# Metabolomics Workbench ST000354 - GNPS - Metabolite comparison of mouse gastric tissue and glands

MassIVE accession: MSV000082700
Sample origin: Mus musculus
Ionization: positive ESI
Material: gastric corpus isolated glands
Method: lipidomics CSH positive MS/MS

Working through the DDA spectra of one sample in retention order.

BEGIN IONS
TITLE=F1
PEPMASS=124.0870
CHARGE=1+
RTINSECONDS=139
53.0381 34 C4H5+ (loss of C2H5N3)
53.0804 1
54.0411 10
55.0540 10 C4H7+ (loss of C2H3N3)
56.0502 9 C3H6N+ (loss of C3H4N2)
57.0700 9 C4H9+ (loss of C2HN3)
58.0527 8
59.0606 3
66.0340 100 C4H4N+ (loss of C2H6N2)
66.0762 2
67.0290 61 C3H3N2+ (loss of C3H7N)
67.0708 1
68.0337 4
69.0560 12
78.0425 8
80.0651 3
81.0516 8
81.0703 4
82.0517 6
83.0602 87 C4H7N2+ (loss of C2H3N)
83.0944 1
84.0378 3
84.0635 9
86.0940 4
93.0558 13
95.0621 11
96.0599 5
97.0738 4
107.0589 26
108.0544 13
108.0859 1
109.0504 4
109.0730 8
110.0808 11
124.0861 8 precursor
END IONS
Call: Ion formula C6H10N3+; adduct and structure open. Class: Diazines. (p = 1.00)

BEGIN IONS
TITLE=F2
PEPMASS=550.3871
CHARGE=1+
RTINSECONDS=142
60.0798 4
71.0727 2
72.0798 1
81.0678 2
83.0465 1
83.0847 1
86.0960 25 C5H12N+
97.1016 2
104.1066 91 C5H14NO+
105.1097 5
124.9997 8 C2H6O4P+
184.0735 100 C5H15NO4P+
184.1443 1
185.0770 9
186.0764 1
201.1185 2
267.1370 1
367.3188 4
368.3244 1
532.3781 2
533.3784 3
550.3867 9 precursor
END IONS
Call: Lipid: LPC 20:1 (C28H56NO7P, [M+H]+). The chain is known only by its carbons and double bonds.

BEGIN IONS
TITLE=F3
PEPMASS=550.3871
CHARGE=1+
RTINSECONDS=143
60.0799 2 C3H10N+
86.0957 2 C5H12N+
104.1065 19 C5H14NO+
105.1087 1
184.0732 15 C5H15NO4P+
407.7293 1
425.1141 2
443.3191 1
444.1333 1
509.1412 1
532.3749 3 C28H55NO6P+ (loss of H2O)
533.3787 1
542.3804 2
547.8904 1
548.2923 1
550.3882 100 precursor
END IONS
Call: Lipid: LPC 20:1 (C28H56NO7P, [M+H]+).

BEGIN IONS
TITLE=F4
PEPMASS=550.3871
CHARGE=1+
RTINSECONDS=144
60.0799 5 C3H10N+
61.0846 4
69.0673 1
86.0961 23 C5H12N+
104.1066 86 C5H14NO+
105.1115 3
111.1155 2
125.0011 3
125.1398 1
165.0876 3
166.0631 5 C5H13NO3P+
167.9793 1
184.0727 100 C5H15NO4P+
184.2066 1
185.0764 3
197.1059 1
258.1121 5
367.3217 4 C23H43O3+ (loss of C5H14NO4P)
440.1245 1
452.1880 3
466.2291 1
524.2828 2
532.3788 2
533.3931 4
550.3882 8 precursor
END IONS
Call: [M+H]+ of LPC 20:1, C28H56NO7P (rule-based lipid annotation).

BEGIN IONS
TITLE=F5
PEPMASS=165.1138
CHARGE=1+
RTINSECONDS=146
53.0378 2
68.0242 1
82.0658 1
83.0594 4
84.0438 2
84.9588 4
96.0428 1
107.0605 80 C6H7N2+ (loss of C2H6N2)
107.1131 1
108.0600 7
109.0755 3
110.0705 1
122.0682 2
123.0785 4
124.0511 1
124.0870 58 C6H10N3+ (loss of C2H3N)
124.1463 1
124.9555 1
125.0697 5
125.0839 5
125.1046 3
126.0782 4
148.0871 100 C8H10N3+ (loss of NH3)
148.1502 2
149.0890 18
150.0766 2
150.1042 1
165.1135 76 precursor
END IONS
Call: Ion formula C8H13N4+; adduct and structure open. (p = 1.00)

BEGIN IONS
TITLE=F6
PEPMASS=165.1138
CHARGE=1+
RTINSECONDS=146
53.0389 4
54.0345 2
59.0595 7 C2H7N2+ (loss of C6H6N2)
66.0339 100 C4H4N+ (loss of C4H9N3)
67.0284 12 C3H3N2+ (loss of C5H10N2)
67.0363 9
68.0243 3
68.0491 5 C4H6N+ (loss of C4H7N3)
77.0382 3
80.0497 8 C5H6N+ (loss of C3H7N3)
81.0453 6 C4H5N2+ (loss of C4H8N2)
81.0540 4
82.0529 4
83.0599 26 C4H7N2+ (loss of C4H6N2)
84.0440 2
84.9572 4
88.9365 2
94.0657 2
95.0603 2
96.0444 5
96.0655 11
97.0605 3
104.0480 2
107.0599 53 C6H7N2+ (loss of C2H6N2)
108.0626 10
109.0750 3
122.0713 4
123.0792 18 C6H9N3+•
124.0511 2
124.0873 28 C6H10N3+ (loss of C2H3N)
125.0844 2
126.0752 2
133.0778 2
148.0860 3
149.0511 3
150.1141 3
END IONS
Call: Ion formula C8H13N4+; adduct and structure open. (p = 1.00)

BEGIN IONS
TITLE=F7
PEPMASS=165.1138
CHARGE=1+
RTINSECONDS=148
66.0344 2
67.0286 2
82.0662 2
83.0599 4 C4H7N2+ (loss of C4H6N2)
84.9587 2
85.0501 1
95.0590 1
107.0605 66 C6H7N2+ (loss of C2H6N2)
107.1473 1
108.0619 3
109.0364 1
109.0762 2
123.0807 4
124.0871 61 C6H10N3+ (loss of C2H3N)
124.9559 1
125.0709 5
125.0831 6 C5H9N4+ (loss of C3H4)
126.0779 3
136.0866 1
137.1084 1
148.0870 100 C8H10N3+ (loss of NH3)
148.1493 2
149.0852 18
150.0764 3
151.0836 1
165.1136 69 precursor
END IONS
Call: Ion formula C8H13N4+; adduct and structure open. (p = 1.00)

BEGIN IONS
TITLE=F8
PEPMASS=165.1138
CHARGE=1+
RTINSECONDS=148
53.0381 4
55.0293 2
56.0493 2
64.0157 2
66.0340 100 C4H4N+ (loss of C4H9N3)
66.0756 2
67.0292 7 C3H3N2+ (loss of C5H10N2)
68.0312 2
69.0447 2
69.0560 2
80.0500 12 C5H6N+ (loss of C3H7N3)
81.0473 2
82.0525 7
83.0606 12 C4H7N2+ (loss of C4H6N2)
84.0613 3
84.9593 2
85.0483 2
93.0706 2
94.0649 2
95.0602 7 C5H7N2+ (loss of C3H6N2)
95.0724 5
96.0440 4
96.0680 15
107.0602 43 C6H7N2+ (loss of C2H6N2)
108.0593 5
109.0751 4
110.0783 1
121.0752 1
122.0705 5 C6H8N3+ (loss of C2H5N)
123.0782 24 C6H9N3+•
123.0891 13
124.0874 40 C6H10N3+ (loss of C2H3N)
125.0836 2
133.0758 2
148.1096 1
150.0928 1
END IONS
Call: Ion formula C8H13N4+; adduct and structure open. (p = 1.00)

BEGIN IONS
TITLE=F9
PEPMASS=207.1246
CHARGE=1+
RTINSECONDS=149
59.0611 8 C2H7N2+ (loss of C8H8N2O)
70.0642 2
78.0334 2
79.0375 2
80.0496 5 C5H6N+ (loss of C5H9N3O)
81.0520 2
83.0597 34 C4H7N2+ (loss of C6H8N2O)
84.0441 10 C4H6NO+ (loss of C6H9N3)
84.9598 46
95.0592 3
106.0590 3
107.0603 24 C6H7N2+ (loss of C4H8N2O)
108.0460 5
108.0690 6
123.0780 7
124.0870 100 C6H10N3+ (loss of C4H5NO)
125.0659 2
125.0828 2
125.1045 2
126.0836 5
131.0631 2
132.0453 6
138.0314 3
148.0870 22 C8H10N3+ (loss of C2H5NO)
149.0716 5 C8H9N2O+ (loss of C2H6N2)
149.0812 3
150.0653 5 C7H8N3O+ (loss of C3H7N)
150.1014 2
151.1223 2
161.0788 3
164.0932 2
165.1132 16 C8H13N4+ (loss of C2H2O)
178.1338 2
189.1036 2
195.0763 3
199.0893 3
END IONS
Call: Ion formula C10H15N4O+; adduct and structure open. (p = 0.91)

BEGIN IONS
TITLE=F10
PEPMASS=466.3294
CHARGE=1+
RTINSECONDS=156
56.0493 5 C3H6N+
57.0700 5 C4H9+
59.0598 2
62.0601 2
67.0536 2
69.0668 2
71.0677 2
71.0857 5 C5H11+
81.0704 5 C6H9+
83.0850 5 C6H11+
84.0812 8 C5H10N+
85.0836 2
85.1001 4
95.0831 3
97.0880 1
97.1007 3
98.0955 6 C6H12N+
98.9837 8 H4O4P+
99.0545 1
111.1152 2
137.1302 2
142.0262 2
155.0116 7
198.0540 3
294.2624 2
294.3156 100 C20H40N+ (loss of C3H9O6P)
295.3190 34
296.3223 5
312.3246 23 C20H42NO+ (loss of C3H7O5P)
313.3293 10
348.0592 2
392.2894 7
393.2915 2
425.2142 2
426.2140 2
448.3192 2
END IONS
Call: Ion C23H49NO6P+, likely [M+H]+ of C23H48NO6P; structure open. (p = 0.94).
Structure candidates for C23H48NO6P [M+H]+, most likely first: CCCCCCCCC=CCCCCCCCCNCCOP(=O)(O)OCC(O)CO (in silico) 0.09; something else 0.91

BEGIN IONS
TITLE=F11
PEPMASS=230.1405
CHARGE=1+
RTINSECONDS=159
58.0657 6 C3H8N+ (loss of C9H8N4)
66.0339 37 C4H4N+ (loss of C8H12N4)
67.0364 7
68.0490 12 C4H6N+ (loss of C8H10N4)
80.0498 16 C5H6N+ (loss of C7H10N4)
82.0643 20 C5H8N+ (loss of C7H8N4)
97.0748 6
104.0491 10 C7H6N+ (loss of C5H10N4)
106.0650 11 C7H8N+ (loss of C5H8N4)
107.0606 73 C6H7N2+ (loss of C6H9N3)
108.0669 11
109.0761 19 C6H9N2+ (loss of C6H7N3)
121.0750 12 C7H9N2+ (loss of C5H7N3)
123.0788 6
123.0915 6 C7H11N2+ (loss of C5H5N3)
124.0862 76 C6H10N3+ (loss of C6H6N2)
125.0904 17
131.0604 39 C8H7N2+ (loss of C4H9N3)
132.0657 14
132.0775 9
133.0653 6
135.1041 6
145.0750 11 C9H9N2+ (loss of C3H7N3)
147.0871 8
148.0871 100 C8H10N3+ (loss of C4H6N2)
149.0845 27
157.0634 14 C9H7N3+•
172.0879 43
173.0897 13
188.0881 8
189.1135 79 C10H13N4+ (loss of C2H3N)
190.1153 20
212.1038 7
213.1132 53 C12H13N4+ (loss of NH3)
214.0960 8
230.1416 26 precursor
END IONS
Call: Ion formula C12H16N5+; adduct and structure open. Class: Diazines. (p = 1.00)

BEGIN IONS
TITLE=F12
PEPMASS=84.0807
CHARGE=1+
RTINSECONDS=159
56.0572 26
57.0451 49
57.0862 1
58.0659 29 C3H8N+ (loss of C2H2)
68.0499 100 C4H6N+ (loss of CH4)
69.0673 8
70.0648 36 C4H8N+ (loss of CH2)
71.0721 7
84.0804 27 precursor
END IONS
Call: Ion formula C5H10N+; adduct and structure open. (p = 0.98)

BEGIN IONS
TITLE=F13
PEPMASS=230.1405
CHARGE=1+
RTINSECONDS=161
58.0642 8 C3H8N+ (loss of C9H8N4)
59.0597 9 C2H7N2+ (loss of C10H9N3)
66.0337 20 C4H4N+ (loss of C8H12N4)
67.0282 10 C3H3N2+ (loss of C9H13N3)
67.0373 14
80.0497 18 C5H6N+ (loss of C7H10N4)
82.0646 16 C5H8N+ (loss of C7H8N4)
90.0319 8
104.0479 15
106.0638 21
107.0607 71 C6H7N2+ (loss of C6H9N3)
108.0647 22
109.0748 12
123.0929 9
124.0867 85 C6H10N3+ (loss of C6H6N2)
131.0598 28 C8H7N2+ (loss of C4H9N3)
132.0651 18
145.0735 9
146.0708 12 C8H8N3+ (loss of C4H8N2)
148.0869 80 C8H10N3+ (loss of C4H6N2)
149.0848 40
157.0635 24 C9H7N3+•
163.0993 8
172.0865 38 C10H10N3+ (loss of C2H6N2)
173.0775 12
173.0930 12
174.0825 11
174.1021 9 C10H12N3+ (loss of C2H4N2)
189.1135 100 C10H13N4+ (loss of C2H3N)
190.0951 12
190.1124 13
198.0890 9
212.1059 8
213.1132 67 C12H13N4+ (loss of NH3)
214.1159 8
230.1401 32 precursor
END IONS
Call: Ion formula probably C12H16N5+. (p = 0.55)

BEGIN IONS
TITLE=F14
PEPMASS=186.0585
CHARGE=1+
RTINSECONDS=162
51.0226 3
55.0536 2
62.9900 3
67.0413 4
69.0702 2
77.0386 6 C6H5+ (loss of C2H7NO2S)
78.0337 5 C5H4N+ (loss of C3H8O2S)
80.0492 4
92.0488 6 C6H6N+ (loss of C2H6O2S)
93.0570 100 C6H7N+•
94.0607 11
103.0548 2
104.0491 2
105.0695 3
106.0418 1
106.0647 97 C7H8N+ (loss of CH4O2S)
106.1195 2
107.0672 11
118.0647 2
119.0599 4
121.0746 2
131.0599 3
145.0734 2
146.0722 2
148.0856 6
150.0355 8
152.0342 2
158.0955 1
161.0604 2
168.0461 3
169.0409 4
171.0777 2
171.1031 3
172.0863 8
174.1148 2
186.0573 2 precursor
END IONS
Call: Ion C8H12NO2S+, likely [M+H]+ of C8H11NO2S; structure open. Class: Pyridines and derivatives. (p = 0.98)

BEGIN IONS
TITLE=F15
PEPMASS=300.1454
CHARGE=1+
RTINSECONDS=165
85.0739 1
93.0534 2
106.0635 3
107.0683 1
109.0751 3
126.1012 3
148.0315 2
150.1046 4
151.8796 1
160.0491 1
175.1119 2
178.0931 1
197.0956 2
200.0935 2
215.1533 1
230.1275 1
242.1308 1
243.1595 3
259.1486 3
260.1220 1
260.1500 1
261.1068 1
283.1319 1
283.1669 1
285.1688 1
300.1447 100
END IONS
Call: Not annotated.

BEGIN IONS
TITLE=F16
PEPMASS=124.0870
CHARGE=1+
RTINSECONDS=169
51.0192 3
52.0305 7
53.0375 9
54.0326 6
56.0481 9
59.0598 10 C2H7N2+ (loss of C4H3N)
66.0336 60 C4H4N+ (loss of C2H6N2)
67.0287 100 C3H3N2+ (loss of C3H7N)
67.0524 6
68.0134 4
68.0223 8
68.0491 28 C4H6N+ (loss of C2H4N2)
68.0724 1
69.0442 5 C3H5N2+ (loss of C3H5N)
69.0558 7
70.0654 6 C4H8N+ (loss of C2H2N2)
78.0407 12
80.0497 11 C5H6N+ (loss of CH4N2)
81.0515 1
83.0607 25 C4H7N2+ (loss of C2H3N)
84.0437 11
84.0526 4
84.0689 7
92.0365 8
95.0561 6
96.0684 5
97.0773 6
107.0611 1
108.0547 8 C5H6N3+ (loss of CH4)
109.0686 10
110.0815 1
124.0871 17 precursor
END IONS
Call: Ion C6H10N3+, likely [M+H]+ of C6H9N3; structure open. Class: Diazines. (p = 0.95).
Structure candidates for C6H9N3 [M+H]+, most likely first: 2-amino-4,6-dimethylpyrimidine, Cc1cc(C)nc(N)n1 0.27; CC1=NC(C)=NC(=N)C1 (in silico) 0.03; something else 0.70

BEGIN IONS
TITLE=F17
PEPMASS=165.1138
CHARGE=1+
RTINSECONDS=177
59.0602 2
66.0335 13 C4H4N+ (loss of C4H9N3)
67.0287 3
81.0441 1
83.0597 6 C4H7N2+ (loss of C4H6N2)
84.9571 3
105.0444 1
106.0380 1
107.0607 90 C6H7N2+ (loss of C2H6N2)
107.1008 1
108.0623 8
109.0757 2
110.0912 1
122.0767 3
123.0609 1
123.0802 4
123.0908 5 C7H11N2+ (loss of CH2N2)
124.0870 78 C6H10N3+ (loss of C2H3N)
124.1472 1
125.0883 21
126.0784 4
126.1018 1
134.0948 2
136.0866 1
137.0917 1
139.0838 1
148.0866 100 C8H10N3+ (loss of NH3)
148.1326 2
149.0868 18
150.0647 3
150.0969 3
150.1085 3
151.0709 1
165.1131 71 precursor
END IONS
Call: Ion formula C8H13N4+; adduct and structure open. (p = 1.00)

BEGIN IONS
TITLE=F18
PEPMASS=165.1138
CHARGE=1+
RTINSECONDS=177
53.0376 4
54.0326 2
55.0417 2
57.0702 2
59.0588 2
66.0339 100 C4H4N+ (loss of C4H9N3)
66.0761 2
67.0313 19
68.0308 3
69.0293 3
77.0386 4 C6H5+ (loss of C2H8N4)
78.0422 2
79.0551 2
80.0486 14 C5H6N+ (loss of C3H7N3)
81.0434 2
81.0577 3
82.0523 8
83.0599 36 C4H7N2+ (loss of C4H6N2)
84.9589 3
95.0599 8 C5H7N2+ (loss of C3H6N2)
96.0419 3
96.0688 16
97.0719 2
105.0451 2
106.0638 2
107.0601 63 C6H7N2+ (loss of C2H6N2)
108.0560 8 C5H6N3+ (loss of C3H7N)
109.0765 2
110.0948 2
122.0815 2
123.0781 13 C6H9N3+•
123.0896 6
124.0868 40 C6H10N3+ (loss of C2H3N)
125.0870 4
135.1117 2
148.0855 4
END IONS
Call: Ion formula C8H13N4+; adduct and structure open. (p = 1.00)
